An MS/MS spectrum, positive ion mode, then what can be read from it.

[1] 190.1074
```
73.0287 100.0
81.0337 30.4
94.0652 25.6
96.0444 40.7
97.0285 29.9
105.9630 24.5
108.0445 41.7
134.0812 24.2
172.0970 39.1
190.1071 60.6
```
The ion is C8H16NO4+. Estimated probability 1.00. tR 3.3 min.
Annotated peaks: m/z 190.1071 C8H16NO4+ (precursor); m/z 172.0970 C8H14NO3+ (loss of H2O); m/z 134.0812 C5H12NO3+ (loss of C3H4O); m/z 108.0445 C6H6NO+ (loss of C2H10O3); m/z 97.0285 C5H5O2+ (loss of C3H11NO2); m/z 96.0444 C5H6NO+ (loss of C3H10O3); m/z 94.0652 C6H8N+ (loss of C2H8O4); m/z 81.0337 C5H5O+; m/z 73.0287 C3H5O2+

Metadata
Sample origin: Homo sapiens
Mass spectrometer: Q Exactive
Material: human milk
